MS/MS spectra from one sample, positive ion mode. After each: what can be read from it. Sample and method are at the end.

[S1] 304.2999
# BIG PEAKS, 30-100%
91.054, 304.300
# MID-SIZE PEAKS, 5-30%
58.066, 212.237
Benzododecinium, CCCCCCCCCCCC[N+](C)(C)Cc1ccccc1 or a close isomer (C21H38N, [M]+). RT = 6.3 min.
Possible structures for C21H38N [M]+ (probability): Benzododecinium, CCCCCCCCCCCC[N+](C)(C)Cc1ccccc1: 0.97; other: 0.03
Annotated peaks: 304.300 = C21H38N+ precursor; 212.237 = C14H30N+ (C7H8 lost); 91.054 = C7H7+; 58.066 = C3H8N+

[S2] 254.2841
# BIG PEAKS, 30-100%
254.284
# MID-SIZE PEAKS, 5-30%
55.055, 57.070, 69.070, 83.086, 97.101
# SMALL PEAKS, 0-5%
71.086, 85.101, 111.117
Composition C17H36N+; not identified further. RT = 6.3 min.
Annotated peaks: 254.284 = C17H36N+ precursor; 111.117 = C8H15+ (C9H21N lost); 97.101 = C7H13+ (C10H23N lost); 85.101 = C6H13+ (C11H23N lost); 83.086 = C6H11+ (C11H25N lost); 71.086 = C5H11+ (C12H25N lost); 69.070 = C5H9+ (C12H27N lost); 57.070 = C4H9+ (C13H27N lost); 55.055 = C4H7+ (C13H29N lost)

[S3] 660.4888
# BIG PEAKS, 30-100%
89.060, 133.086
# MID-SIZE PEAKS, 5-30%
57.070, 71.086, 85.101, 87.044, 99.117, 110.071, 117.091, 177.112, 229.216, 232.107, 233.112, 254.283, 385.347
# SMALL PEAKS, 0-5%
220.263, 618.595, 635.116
Likely formula C32H66O12 ([M+NH4]+, ion C32H70NO12+). Class: Organooxygen compounds. RT = 6.3 min.
Possible structures for C32H66O12 [M+NH4]+ (probability): CCCCCCCCCCOCCOCCOCCOCCOCCOCCOCCOCCOCCOCCOCCO: 0.56; other: 0.44
Annotated peaks: 254.283 = C17H36N+; 229.216 = C14H29O2+; 177.112 = C8H17O4+; 133.086 = C6H13O3+; 117.091 = C6H13O2+; 99.117 = C7H15+; 89.060 = C4H9O2+; 87.044 = C4H7O2+; 85.101 = C6H13+; 71.086 = C5H11+; 57.070 = C4H9+

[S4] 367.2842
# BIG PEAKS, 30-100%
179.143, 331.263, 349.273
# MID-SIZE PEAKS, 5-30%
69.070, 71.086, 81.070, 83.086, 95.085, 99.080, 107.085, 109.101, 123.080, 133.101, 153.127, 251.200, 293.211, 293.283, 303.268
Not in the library, but it fragments like FA 18:2;O offset by +70.0419 = +C4H6O. Likely C22H38O4, observed as [M+H]+. Treat the relationship as a lead only. RT = 6.3 min.
Annotated peaks: 349.273 = C22H37O3+ (H2O lost); 331.263 = C22H35O2+ (2 H2O lost); 303.268 = C21H35O+ (CH2O2 + H2O lost); 293.211 = C18H29O3+ (C4H10O lost); 251.200 = C16H27O2+ (C6H12O2 lost); 179.143 = C12H19O+ (C10H20O3 lost); 153.127 = C10H17O+; 133.101 = C10H13+; 109.101 = C8H13+; 107.085 = C8H11+; 99.080 = C6H11O+; 95.085 = C7H11+; 83.086 = C6H11+; 81.070 = C6H9+

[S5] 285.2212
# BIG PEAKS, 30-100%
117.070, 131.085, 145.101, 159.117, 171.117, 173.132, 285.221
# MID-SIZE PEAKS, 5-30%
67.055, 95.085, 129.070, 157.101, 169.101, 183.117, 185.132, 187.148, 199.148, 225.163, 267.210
Composition C20H29O+; not identified further. Class: Prenol lipids. RT = 6.4 min.
Annotated peaks: 285.221 = C20H29O+ precursor; 267.210 = C20H27+ (H2O lost); 225.163 = C17H21+ (C3H8O lost); 199.148 = C15H19+ (C5H10O lost); 187.148 = C14H19+ (C6H10O lost); 185.132 = C14H17+ (C6H12O lost); 183.117 = C14H15+ (C6H14O lost); 173.132 = C13H17+ (C7H12O lost); 171.117 = C13H15+ (C7H14O lost); 169.101 = C13H13+ (C7H16O lost); 159.117 = C12H15+ (C8H14O lost); 157.101 = C12H13+ (C8H16O lost); 145.101 = C11H13+ (C9H16O lost); 131.085 = C10H11+ (C10H18O lost); 129.070 = C10H9+ (C10H20O lost); 117.070 = C9H9+ (C11H20O lost); 95.085 = C7H11+ (C13H18O lost); 67.055 = C5H7+

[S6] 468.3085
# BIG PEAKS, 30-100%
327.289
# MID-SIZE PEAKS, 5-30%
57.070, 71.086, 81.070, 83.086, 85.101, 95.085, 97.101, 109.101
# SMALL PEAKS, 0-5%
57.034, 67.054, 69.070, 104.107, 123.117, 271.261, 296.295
Level 3: LPE 17:0 | C22H46NO7P | [M+H]+. RT = 6.4 min.
Annotated peaks: 327.289 = C20H39O3+ (C2H8NO4P lost); 109.101 = C8H13+; 97.101 = C7H13+; 95.085 = C7H11+; 85.101 = C6H13+; 83.086 = C6H11+; 81.070 = C6H9+; 71.086 = C5H11+; 57.070 = C4H9+

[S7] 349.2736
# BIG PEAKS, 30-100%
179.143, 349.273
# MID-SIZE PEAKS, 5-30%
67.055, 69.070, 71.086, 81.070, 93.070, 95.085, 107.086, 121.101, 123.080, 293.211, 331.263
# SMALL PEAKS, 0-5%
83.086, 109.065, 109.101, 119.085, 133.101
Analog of FA 18:3;O; mass difference +54.0470, +C4H6. So [M+H]+ of C22H36O3. The link is tentative. Co-elutes with S4, which gives this ion as a fragment: possibly formed in the source. RT = 6.4 min.
Annotated peaks: 349.273 = C22H37O3+ precursor; 331.263 = C22H35O2+ (H2O lost); 179.143 = C12H19O+ (C10H18O2 lost); 133.101 = C10H13+; 119.085 = C9H11+; 109.101 = C8H13+; 109.065 = C7H9O+; 107.086 = C8H11+; 95.085 = C7H11+; 93.070 = C7H9+; 83.086 = C6H11+; 81.070 = C6H9+; 71.086 = C5H11+; 69.070 = C5H9+; 67.055 = C5H7+

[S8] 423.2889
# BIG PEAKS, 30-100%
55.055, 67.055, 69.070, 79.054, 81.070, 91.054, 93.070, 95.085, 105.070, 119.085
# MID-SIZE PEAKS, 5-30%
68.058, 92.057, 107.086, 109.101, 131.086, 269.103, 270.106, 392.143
Composition C28H39O3+; not identified further. RT = 6.4 min.
Annotated peaks: 131.086 = C10H11+; 119.085 = C9H11+; 109.101 = C8H13+; 107.086 = C8H11+; 105.070 = C8H9+; 95.085 = C7H11+; 93.070 = C7H9+; 91.054 = C7H7+; 81.070 = C6H9+; 79.054 = C6H7+; 69.070 = C5H9+; 67.055 = C5H7+; 55.055 = C4H7+

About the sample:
Source given for the study: environmental samples
Mass spectrometer: Q Exactive
Study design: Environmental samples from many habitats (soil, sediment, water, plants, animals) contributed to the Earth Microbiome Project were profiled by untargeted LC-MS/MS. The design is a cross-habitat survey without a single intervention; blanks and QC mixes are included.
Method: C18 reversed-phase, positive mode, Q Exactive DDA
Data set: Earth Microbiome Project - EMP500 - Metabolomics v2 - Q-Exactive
